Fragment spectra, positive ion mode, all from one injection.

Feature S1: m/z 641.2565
55.0551:70 <C4H7+>,83.0498:313 <C5H7O+>,133.0649:35 <C9H9O+>
169.1012:30 <C13H13+>,197.0959:36 <C14H13O+>,215.1061:18 <C14H15O2+>
225.0911:28 <C15H13O2+>,243.1019:40 <C15H15O3+>,325.1051:26 <C17H18NaO5+>
365.1371:33,381.1316:40 <C20H22NaO6+>,425.1567:19 <C22H26NaO7+>
427.1716:45 <C22H28NaO7+>,441.1524:42 <C22H26NaO8+>,481.1841:97
541.2050:99,581.2355:366 <C30H38NaO10+ loss of C2H4O2>,641.2572:1000 <C32H42NaO12+ (precursor)>
Annotation: Ion C32H42NaO12+, likely [M+Na]+ of C32H42O12; structure open. RT 465 s.
Possible structures for C32H42O12 [M+Na]+ (probability): 13% CC=C(C)C(=O)OC1C(C)=C2C(C1OC(=O)C=C(C)C)C(C)(OC(C)=O)CC(OC(=O)C(C)=CC)C1(O)C2OC(=O)C1(C)O | 5% CC=C(C)C(=O)OC1C(C)=C2C(C1OC(=O)C(C)=CC)C(C)(OC(C)=O)CC(OC(=O)C=C(C)C)C1(O)C2OC(=O)C1(C)O | 82% none of these

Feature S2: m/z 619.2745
55.0551:274 <C4H7+>,83.0498:1000 <C5H7O+>,157.1013:27
159.1172:17,167.0856:32,169.1015:80 <C13H13+>
179.0858:28,183.0809:18,185.0964:56 <C13H13O+>
187.1115:31,197.0963:127 <C14H13O+>,213.0911:38
215.1067:84 <C14H15O2+>,225.0910:127 <C15H13O2+>,243.1019:87 <C15H15O3+>
325.1451:16,343.1548:27,499.1470:21
Annotation: Composition C32H43O12+; not identified further. RT 465 s.

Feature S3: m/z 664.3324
50.9108:36,55.0551:208 <C4H7+>,61.9260:48
69.9480:40,83.0498:1000 <C5H7O+>,169.1014:80 <C13H13+>
197.0962:100 <C14H13O+>,213.0917:92 <C14H13O2+>,215.1064:86 <C14H15O2+>
225.0919:147 <C15H13O2+>,243.1015:140 <C15H15O3+>,354.9489:46
395.3006:48 <C20H43O7+>,563.1755:61,623.2067:358
Annotation: Ion C34H50NO12+, likely [M+NH4]+ of C34H46O12; structure open. RT 465 s.

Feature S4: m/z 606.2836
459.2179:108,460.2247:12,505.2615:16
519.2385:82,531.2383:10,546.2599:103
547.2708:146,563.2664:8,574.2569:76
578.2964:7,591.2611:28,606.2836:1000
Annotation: No annotation. RT 466 s.

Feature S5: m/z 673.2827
55.0550:77 <C4H7+>,83.0498:337 <C5H7O+>,197.0960:34 <C14H13O+>
225.0907:27 <C15H13O2+>,243.1004:27 <C13H16NaO3+>,379.1544:25 <C23H23O5+>
397.1604:71,399.1770:53 <C21H28NaO6+>,439.1716:20
457.1835:25 <C23H30NaO8+>,459.1978:61 <C23H32NaO8+>,469.1798:26
497.2139:117 <C26H34NaO8+>,513.2095:152 <C26H34NaO9+>,557.2358:59
573.2293:21,613.2620:581 <C31H42NaO11+ loss of C2H4O2>,673.2832:1000 <C33H46NaO13+ (precursor)>
Annotation: Ion C33H46NaO13+, likely [M+Na]+ of C33H46O13; structure open. Likely class: Prenol lipids. RT 466 s.

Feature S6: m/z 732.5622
60.0452:297 <C2H6NO+>,81.0704:24,109.1016:24
119.0855:22,121.1014:27,133.1014:25
245.2268:45 <C18H29+>,250.2534:29,262.2531:296 <C18H32N+>
263.2374:58 <C18H31O+>,272.2588:88 <C16H34NO2+>,280.2638:300 <C18H34NO+>
298.2744:155 <C18H36NO2+>,314.2692:41 <C18H36NO3+>,516.4767:34
534.4882:210 <C34H64NO3+>,552.4991:1000 <C34H66NO4+>,570.5107:271 <C34H68NO5+>
Annotation: Ion C40H78NO10+, likely [M+H]+ of C40H77NO10; structure open. RT 467 s.

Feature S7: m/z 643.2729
55.0551:90 <C4H7+>,71.0519:54,83.0498:254 <C5H7O+>
171.0134:112 <C3H7O8+>,290.1055:60,391.2971:67 <C26H40NaO+>
483.1935:87,583.2496:559 <C30H40NaO10+ loss of C2H4O2>,602.4861:97
643.2731:1000 <C32H44NaO12+ (precursor)>
Annotation: Ion C32H44NaO12+, likely [M+Na]+ of C32H44O12; structure open. RT 468 s.

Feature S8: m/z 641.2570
55.0551:89 <C4H7+>,83.0498:363 <C5H7O+>,139.0364:14
169.1012:18,197.0963:30 <C14H13O+>,225.0910:21 <C15H13O2+>
243.1019:21 <C15H15O3+>,265.0825:17,365.1356:32 <C20H22NaO5+>
367.1517:23 <C20H24NaO5+>,381.1312:18 <C20H22NaO6+>,425.1570:23 <C22H26NaO7+>
427.1743:34,465.1880:14,481.1836:162 <C25H30NaO8+>
541.2049:75,581.2358:449 <C30H38NaO10+ loss of C2H4O2>,641.2570:1000 <C32H42NaO12+ (precursor)>
Annotation: Ion C32H42NaO12+, likely [M+Na]+ of C32H42O12; structure open. RT 470 s.
Possible structures for C32H42O12 [M+Na]+ (probability): 13% CC=C(C)C(=O)OC1C(C)=C2C(C1OC(=O)C=C(C)C)C(C)(OC(C)=O)CC(OC(=O)C(C)=CC)C1(O)C2OC(=O)C1(C)O | 5% CC=C(C)C(=O)OC1C(C)=C2C(C1OC(=O)C(C)=CC)C(C)(OC(C)=O)CC(OC(=O)C=C(C)C)C1(O)C2OC(=O)C1(C)O | 82% none of these

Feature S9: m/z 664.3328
55.0551:225 <C4H7+>,83.0498:1000 <C5H7O+>,167.0857:27
169.1009:57 <C13H13+>,179.0856:21,185.0962:28
187.1120:18,197.0966:70 <C14H13O+>,213.0910:24
215.1067:51 <C14H15O2+>,225.0911:112 <C15H13O2+>,243.1018:113 <C15H15O3+>
325.1434:25,343.1538:55 <C20H23O5+>,441.7831:10
443.2099:17,459.2022:13,460.5469:10
Annotation: Ion C34H50NO12+, likely [M+NH4]+ of C34H46O12; structure open. RT 471 s.

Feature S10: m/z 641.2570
55.0551:80 <C4H7+>,83.0498:299 <C5H7O+>,169.1014:15
197.0958:19 <C14H13O+>,225.0903:16,243.1013:18
265.0831:15,365.1362:29 <C20H22NaO5+>,367.1517:20 <C20H24NaO5+>
381.1286:20,425.1569:20 <C22H26NaO7+>,427.1710:24 <C22H28NaO7+>
465.1891:13,481.1831:153 <C25H30NaO8+>,523.1944:14
541.2043:72 <C27H34NaO10+>,581.2357:445 <C30H38NaO10+ loss of C2H4O2>,641.2569:1000 <C32H42NaO12+ (precursor)>
Annotation: Ion C32H42NaO12+, likely [M+Na]+ of C32H42O12; structure open. RT 471 s.
Possible structures for C32H42O12 [M+Na]+ (probability): 13% CC=C(C)C(=O)OC1C(C)=C2C(C1OC(=O)C=C(C)C)C(C)(OC(C)=O)CC(OC(=O)C(C)=CC)C1(O)C2OC(=O)C1(C)O | 5% CC=C(C)C(=O)OC1C(C)=C2C(C1OC(=O)C(C)=CC)C(C)(OC(C)=O)CC(OC(=O)C=C(C)C)C1(O)C2OC(=O)C1(C)O | 82% none of these

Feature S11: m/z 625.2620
55.0551:165 <C4H7+>,83.0497:836 <C5H7O+>,181.1012:62 <C14H13+>
199.1119:66 <C14H15O+>,227.1064:85 <C15H15O2+>,249.0885:123 <C15H14NaO2+>
309.1098:544 <C17H18NaO4+>,349.1412:293 <C20H22NaO4+>,365.1359:66 <C20H22NaO5+>
367.1520:84 <C20H24NaO5+>,409.1622:917 <C22H26NaO6+>,427.1711:178 <C22H28NaO7+>
449.1937:110 <C25H30NaO6+>,465.1880:233 <C25H30NaO7+>,509.2147:176 <C27H34NaO8+>
525.2098:373,565.2413:330 <C30H38NaO9+ loss of C2H4O2>,625.2617:1000 <C32H42NaO11+ (precursor)>
Annotation: Ion C32H42NaO11+, likely [M+Na]+ of C32H42O11; structure open. RT 472 s.

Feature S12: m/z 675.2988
55.0551:319 <C4H7+>,59.0612:62,83.0498:1000 <C5H7O+>
84.0531:102,199.1120:44 <C14H15O+>,217.1214:38
227.1075:41 <C15H15O2+>,235.0892:43,245.1178:52 <C15H17O3+>
263.0840:71,264.0865:48,401.1966:40 <C23H29O6+>
498.1985:36,515.2252:113 <C26H36NaO9+>,580.2405:45
615.2806:262,616.2469:60,675.2980:582 <C33H48NaO13+ (precursor)>
Annotation: Ion C33H48NaO13+, likely [M+Na]+ of C33H48O13; structure open. RT 473 s.

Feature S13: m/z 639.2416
55.0551:87 <C4H7+>,83.0498:347 <C5H7O+>,139.0364:64 <C5H8NaO3+>
185.0962:28,195.0808:25,209.0960:35
211.0756:53 <C14H11O2+>,213.0915:28,227.1068:43 <C15H15O2+>
233.0570:33,241.0860:58 <C15H13O3+>,245.0725:28
263.0659:111,363.1202:194 <C20H20NaO5+>,379.1154:177 <C20H20NaO6+>
479.1678:832 <C25H28NaO8+>,579.2202:1000 <C30H36NaO10+ loss of C2H4O2>,639.2412:874 <C32H40NaO12+ (precursor)>
Annotation: Ion C32H40NaO12+, likely [M+Na]+ of C32H40O12; structure open. RT 474 s.

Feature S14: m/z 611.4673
67.0549:134 <C5H7+>,81.0705:218 <C6H9+>,95.0861:213 <C7H11+>
109.1015:172 <C8H13+>,121.1014:150 <C9H13+>,135.1169:144 <C10H15+>
147.1168:157 <C11H15+>,159.1169:187 <C12H15+>,161.1325:264 <C12H17+>
173.1329:173 <C13H17+>,175.1482:162 <C13H19+>,241.1954:204
257.1904:148 <C18H25O+>,259.2055:303 <C18H27O+>,333.2428:186 <C21H33O3+>
335.2582:286 <C21H35O3+>,593.4600:139,611.4680:1000 <C39H63O5+ (precursor)>
Annotation: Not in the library, but it fragments like DG 36:6 offset by -2.0157 = -H2. Formula C39H62O5, [M+H]+. Reads as two fewer hydrogens (one more ring or double bond). The link is tentative. RT 476 s.

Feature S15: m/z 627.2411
55.0551:122 <C4H7+>,83.0498:465 <C5H7O+>,112.9999:30
169.1003:33,197.0952:80,225.0899:84 <C13H14NaO2+>
229.1203:42 <C13H18NaO2+>,243.1008:93 <C15H15O3+>,311.1241:98 <C17H20NaO4+>
347.1264:61,351.1563:58 <C20H24NaO4+>,411.1769:117 <C22H28NaO6+>
427.1713:36 <C22H28NaO7+>,467.1675:45 <C24H28NaO8+>,527.1786:52
567.2188:283 <C29H36NaO10+ loss of C2H4O2>,601.4604:31,627.2402:1000 <C31H40NaO12+ (precursor)>
Annotation: Ion C31H40NaO12+, likely [M+Na]+ of C31H40O12; structure open. RT 476 s.

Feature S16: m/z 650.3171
55.0551:303 <C4H7+>,66.9453:50,83.0497:1000 <C5H7O+>
197.0964:68 <C14H13O+>,216.8833:61,225.0909:153 <C15H13O2+>
376.4596:58,650.3187:76 <C33H48NO12+ (precursor)>
Annotation: Ion C33H48NO12+, likely [M+NH4]+ of C33H44O12; structure open. RT 477 s.

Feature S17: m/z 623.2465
55.0550:289 <C4H7+>,83.0498:1000 <C5H7O+>,139.0370:114 <C5H8NaO3+>
197.0964:146 <C14H13O+>,225.0912:235 <C15H13O2+>,247.0728:298 <C15H12NaO2+>
347.1256:496 <C20H20NaO4+>,363.1202:497 <C20H20NaO5+>,365.1377:135
379.1516:72 <C21H24NaO5+>,407.1459:135 <C22H24NaO6+>,423.1413:484 <C22H24NaO7+>
447.1768:76 <C25H28NaO6+>,463.1727:747 <C25H28NaO7+>,507.1985:77 <C27H32NaO8+>
523.1927:168 <C27H32NaO9+>,563.2253:652 <C30H36NaO9+ loss of C2H4O2>,623.2435:773 <C32H40NaO11+ (precursor)>
Annotation: Ion C32H40NaO11+, likely [M+Na]+ of C32H40O11; structure open. RT 477 s.

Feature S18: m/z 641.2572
55.0550:22,83.0498:83 <C5H7O+>,123.0418:20
139.0363:66 <C5H8NaO3+>,183.0804:29,211.0759:19
213.0903:37,241.0849:24,263.0673:51 <C15H12NaO3+>
265.0828:42 <C15H14NaO3+>,363.1185:63,365.1357:90 <C20H22NaO5+>
379.1158:83 <C20H20NaO6+>,381.1293:32,479.1683:279 <C25H28NaO8+>
481.1830:406 <C25H30NaO8+>,581.2357:1000 <C30H38NaO10+ loss of C2H4O2>,641.2549:616 <C32H42NaO12+ (precursor)>
Annotation: Ion C32H42NaO12+, likely [M+Na]+ of C32H42O12; structure open. Likely class: Carboxylic acids and derivatives. RT 477 s.

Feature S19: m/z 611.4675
81.0705:190 <C6H9+>,95.0860:201 <C7H11+>,109.1014:156 <C8H13+>
121.1015:154 <C9H13+>,133.1015:116 <C10H13+>,135.1171:130 <C10H15+>
147.1169:125 <C11H15+>,159.1168:173 <C12H15+>,161.1325:245 <C12H17+>
173.1327:167 <C13H17+>,175.1483:174 <C13H19+>,241.1952:196
257.1899:117 <C18H25O+>,259.2057:323 <C18H27O+>,333.2420:168 <C21H33O3+>
335.2581:296 <C21H35O3+>,593.4558:137,611.4685:1000 <C39H63O5+ (precursor)>
Annotation: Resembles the [M+H]+ spectrum of DG 36:6 (m/z 613.4827); the precursor differs by -H2. Ion C39H63O5+, neutral C39H62O5. Treat the relationship as a lead only. RT 477 s.

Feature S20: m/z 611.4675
81.0705:196 <C6H9+>,95.0861:220 <C7H11+>,109.1016:172 <C8H13+>
121.1014:152 <C9H13+>,133.1012:139 <C10H13+>,135.1166:137 <C10H15+>
147.1168:146 <C11H15+>,159.1169:204 <C12H15+>,161.1325:280 <C12H17+>
173.1323:179 <C13H17+>,175.1483:131 <C13H19+>,241.1949:212
257.1898:121 <C18H25O+>,259.2058:283 <C18H27O+>,333.2424:185 <C21H33O3+>
335.2586:319 <C21H35O3+>,593.4584:143,611.4697:1000 <C39H63O5+ (precursor)>
Annotation: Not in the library, but it fragments like DG 36:6 offset by -2.0157 = -H2. Formula C39H62O5, [M+H]+. Reads as two fewer hydrogens (one more ring or double bond). The formula is firmer than the structure. RT 478 s.

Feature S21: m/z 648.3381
55.0551:210 <C4H7+>,70.9270:33,83.0497:1000 <C5H7O+>
103.0397:56 <C4H7O3+>,122.8861:37,169.1015:48 <C13H13+>
197.0963:104 <C14H13O+>,215.1065:56 <C14H15O2+>,225.0906:119 <C15H13O2+>
243.1009:121 <C15H15O3+>,323.2882:43,350.2825:40
443.2046:52 <C25H31O7+>,603.2870:48,603.4780:43
Annotation: Ion C34H50NO11+, likely [M+NH4]+ of C34H46O11; structure open. RT 479 s.

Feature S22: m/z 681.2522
55.0549:34,69.0455:54,81.0340:45 <C5H5O+>
83.0497:115 <C5H7O+>,181.0471:550 <C7H10NaO4+>,211.0757:69 <C14H11O2+>
213.0912:45 <C14H13O2+>,233.0571:63 <C14H10NaO2+>,241.0854:81 <C15H13O3+>
263.0667:130 <C15H12NaO3+>,361.1048:37,363.1204:236 <C20H20NaO5+>
393.1288:32,421.1258:292 <C22H22NaO7+>,461.1583:68
521.1787:1000,621.2307:969 <C32H38NaO11+ loss of C2H4O2>,681.2514:842 <C34H42NaO13+ (precursor)>
Annotation: Ion C34H42NaO13+, likely [M+Na]+ of C34H42O13; structure open. RT 479 s.

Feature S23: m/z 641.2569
55.0551:121 <C4H7+>,83.0498:443 <C5H7O+>,123.0418:35
139.0370:91 <C5H8NaO3+>,139.0458:20,171.0137:47 <C3H7O8+>
173.0089:26,183.0797:49 <C13H11O+>,215.1082:26
243.1014:34,265.0817:71,329.1722:25
365.1366:155 <C20H22NaO5+>,381.1282:71,481.1833:984 <C25H30NaO8+>
515.2303:23,581.2360:1000 <C30H38NaO10+ loss of C2H4O2>,641.2538:655 <C32H42NaO12+ (precursor)>
Annotation: Ion C32H42NaO12+, likely [M+Na]+ of C32H42O12; structure open. RT 480 s.
Possible structures for C32H42O12 [M+Na]+ (probability): 12% CC=C(C)C(=O)OC1C(C)=C2C(C1OC(=O)C=C(C)C)C(C)(OC(C)=O)CC(OC(=O)C(C)=CC)C1(O)C2OC(=O)C1(C)O | 5% CC=C(C)C(=O)OC1C(C)=C2C(C1OC(=O)C(C)=CC)C(C)(OC(C)=O)CC(OC(=O)C=C(C)C)C1(O)C2OC(=O)C1(C)O | 83% none of these

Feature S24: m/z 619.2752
55.0551:295 <C4H7+>,83.0498:1000 <C5H7O+>,133.0652:15
143.0860:15,159.1172:39,169.1010:41 <C13H13+>
173.0604:16,175.0756:19,185.0965:25
187.1121:67 <C13H15O+>,197.0962:97 <C14H13O+>,203.0709:16
213.0918:32,215.1069:135 <C14H15O2+>,225.0911:39
233.1170:16,243.1019:88 <C15H15O3+>,261.1132:29
Annotation: Composition C32H43O12+; not identified further. RT 481 s.

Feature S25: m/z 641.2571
55.0551:208 <C4H7+>,67.0549:58 <C5H7+>,81.0705:69 <C6H9+>
83.0497:520 <C5H7O+>,95.0860:82 <C7H11+>,107.0858:45 <C8H11+>
109.1017:59 <C8H13+>,139.0366:74 <C5H8NaO3+>,171.0147:49 <C3H7O8+>
173.0100:91,173.1334:59 <C13H17+>,265.0836:82 <C15H14NaO3+>
353.2662:57,365.1359:198 <C20H22NaO5+>,381.1307:60 <C20H22NaO6+>
481.1836:1000 <C25H30NaO8+>,581.2355:993 <C30H38NaO10+ loss of C2H4O2>,641.2549:642 <C32H42NaO12+ (precursor)>
Annotation: Ion C32H42NaO12+, likely [M+Na]+ of C32H42O12; structure open. RT 481 s.
Possible structures for C32H42O12 [M+Na]+ (probability): 12% CC=C(C)C(=O)OC1C(C)=C2C(C1OC(=O)C=C(C)C)C(C)(OC(C)=O)CC(OC(=O)C(C)=CC)C1(O)C2OC(=O)C1(C)O | 5% CC=C(C)C(=O)OC1C(C)=C2C(C1OC(=O)C(C)=CC)C(C)(OC(C)=O)CC(OC(=O)C=C(C)C)C1(O)C2OC(=O)C1(C)O | 83% none of these

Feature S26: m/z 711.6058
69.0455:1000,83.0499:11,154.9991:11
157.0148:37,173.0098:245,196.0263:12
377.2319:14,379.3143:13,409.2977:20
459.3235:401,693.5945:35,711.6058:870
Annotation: No confident match or formula. RT 483 s.

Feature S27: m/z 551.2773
98.9847:1000 <H4O4P+>,116.9954:21,133.0649:13
135.0806:91 <C9H11O+>,155.0105:13,155.0469:208 <C4H12O4P+>
161.0962:157 <C11H13O+>,173.0961:85 <C12H13O+>,191.1068:779 <C12H15O2+>
211.1095:85 <C8H20O4P+>,281.1537:13,289.0842:17
293.1532:22,305.1548:10,323.1658:12
Annotation: Composition C29H44O8P+; not identified further. RT 486 s.

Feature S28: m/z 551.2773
98.9846:1000 <H4O4P+>,116.9951:19,133.0650:13
135.0806:82 <C9H11O+>,155.0106:16,155.0468:229 <C4H12O4P+>
161.0962:177 <C11H13O+>,173.0962:76 <C12H13O+>,191.1068:763 <C12H15O2+>
211.1095:102 <C8H20O4P+>,281.1538:15,289.0840:17
293.1532:20,464.1660:22
Annotation: Composition C29H44O8P+; not identified further. RT 487 s.

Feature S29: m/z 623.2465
55.0550:47 <C4H7+>,83.0498:254 <C5H7O+>,123.0417:29
185.0962:18,205.0830:25,213.0923:20
231.0619:15,241.0858:98 <C15H13O3+>,263.0677:121 <C15H12NaO3+>
281.0775:22,341.1397:18,363.1205:432 <C20H20NaO5+>
381.1283:23,423.1404:30,463.1729:708 <C25H28NaO7+>
523.1913:35,563.2255:961 <C30H36NaO9+ loss of C2H4O2>,623.2465:1000 <C32H40NaO11+ (precursor)>
Annotation: Ion C32H40NaO11+, likely [M+Na]+ of C32H40O11; structure open. RT 488 s.

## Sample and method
Organism: Arnoglossum plantagineum
Mass spectrometer: Orbitrap Fusion
Study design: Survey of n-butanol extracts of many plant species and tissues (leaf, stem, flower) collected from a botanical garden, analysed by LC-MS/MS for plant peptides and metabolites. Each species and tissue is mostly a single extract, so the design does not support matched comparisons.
Setting: botanical garden, adult live plants
Material: flower
Project: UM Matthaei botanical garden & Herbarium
